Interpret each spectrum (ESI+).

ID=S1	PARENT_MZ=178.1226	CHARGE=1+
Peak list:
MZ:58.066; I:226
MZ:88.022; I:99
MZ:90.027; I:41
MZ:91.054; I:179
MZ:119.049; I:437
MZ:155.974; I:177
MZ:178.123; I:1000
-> Fragment formulas: 119.049 C8H7O+, 91.054 C7H7+, 58.066 C3H8N+. Ion formula C11H16NO+; adduct and structure open. (p = 1.00). Retention 2.9 min.
Structure candidates for C11H16NO [M]+, most likely first: trimethyl(phenacyl)azanium, C[N+](C)(C)CC(=O)c1ccccc1: 0.23 | (3-formylphenyl)methyl-trimethylazanium, C[N+](C)(C)Cc1cccc(C=O)c1: 0.18 | (2-formylphenyl)methyl-trimethylazanium, C[N+](C)(C)Cc1ccccc1C=O: 0.17 | (4-formylphenyl)methyl-trimethylazanium, C[N+](C)(C)Cc1ccc(C=O)cc1: 0.04 | none of these: 0.38

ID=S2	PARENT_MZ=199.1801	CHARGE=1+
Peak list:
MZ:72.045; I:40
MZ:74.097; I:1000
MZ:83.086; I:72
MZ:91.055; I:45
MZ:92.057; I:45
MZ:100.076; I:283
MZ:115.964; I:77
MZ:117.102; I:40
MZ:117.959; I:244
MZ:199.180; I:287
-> Ion C11H23N2O+, likely [M+H]+ of C11H22N2O; structure open. Class: Organic carbonic acids and derivatives. (p = 0.93). Retention 9.0 min.
Structure candidates for C11H22N2O [M+H]+, most likely first: 3-cyclohexyl-1,1-diethylurea, CCN(CC)C(=O)NC1CCCCC1: 0.19 | none of these: 0.81

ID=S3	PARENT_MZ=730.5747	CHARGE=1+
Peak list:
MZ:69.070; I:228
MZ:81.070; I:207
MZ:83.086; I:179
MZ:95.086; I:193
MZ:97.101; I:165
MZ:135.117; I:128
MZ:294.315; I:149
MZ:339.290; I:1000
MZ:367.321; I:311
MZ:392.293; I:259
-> Assigned ions: 367.321 C23H43O3+, 339.290 C21H39O3+, 81.070 C6H9+, 69.070 C5H9+. Ion formula C41H81NO7P+; adduct and structure open. (p = 1.00). Retention 9.3 min.

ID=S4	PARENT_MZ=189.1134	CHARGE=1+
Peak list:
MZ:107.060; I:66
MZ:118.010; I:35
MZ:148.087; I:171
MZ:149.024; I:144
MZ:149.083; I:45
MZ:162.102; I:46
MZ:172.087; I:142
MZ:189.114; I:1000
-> Main product ions: 172.087 C10H10N3+, 162.102 C9H12N3+, 149.083 C7H9N4+, 148.087 C8H10N3+, 107.060 C6H7N2+. Ion formula C10H13N4+; adduct and structure open. (p = 0.92). Retention 9.4 min.

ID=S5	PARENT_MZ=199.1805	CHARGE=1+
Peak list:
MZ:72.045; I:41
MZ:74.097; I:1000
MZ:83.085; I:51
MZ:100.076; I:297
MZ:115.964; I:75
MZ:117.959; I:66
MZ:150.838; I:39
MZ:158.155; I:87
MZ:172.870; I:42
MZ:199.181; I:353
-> Fragments: 158.155 C9H20NO+, 100.076 C5H10NO+, 74.097 C4H12N+. Ion C11H23N2O+, likely [M+H]+ of C11H22N2O; structure open. Class: Organic carbonic acids and derivatives. (p = 0.93). Retention 9.6 min.
Structure candidates for C11H22N2O [M+H]+, most likely first: 3-cyclohexyl-1,1-diethylurea, CCN(CC)C(=O)NC1CCCCC1: 0.19 | none of these: 0.81

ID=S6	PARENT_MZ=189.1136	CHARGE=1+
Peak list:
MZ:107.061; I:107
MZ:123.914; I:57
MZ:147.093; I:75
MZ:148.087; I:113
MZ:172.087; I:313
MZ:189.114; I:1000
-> Fragment formulas: 172.087 C10H10N3+, 148.087 C8H10N3+, 147.093 C9H11N2+, 107.061 C6H7N2+. Ion formula C10H13N4+; adduct and structure open. (p = 0.99). Retention 11.7 min.

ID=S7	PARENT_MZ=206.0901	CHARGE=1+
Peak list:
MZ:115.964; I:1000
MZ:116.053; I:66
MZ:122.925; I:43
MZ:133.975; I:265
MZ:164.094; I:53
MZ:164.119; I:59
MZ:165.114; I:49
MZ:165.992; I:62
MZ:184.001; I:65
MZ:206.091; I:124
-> Unassigned. Retention 11.7 min.

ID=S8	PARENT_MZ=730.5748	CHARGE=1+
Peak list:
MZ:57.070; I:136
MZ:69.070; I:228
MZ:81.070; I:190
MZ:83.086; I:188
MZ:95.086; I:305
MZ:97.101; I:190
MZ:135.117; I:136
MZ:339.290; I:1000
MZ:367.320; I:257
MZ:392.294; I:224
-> Fragment formulas: 367.320 C23H43O3+, 339.290 C21H39O3+, 95.086 C7H11+. Ion formula C41H81NO7P+; adduct and structure open. Class: Glycerophospholipids. (p = 1.00). Retention 11.8 min.

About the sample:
Acquired on: Q Exactive
Run type: blank
Study: ABX 3D Mouse Plates 22-28
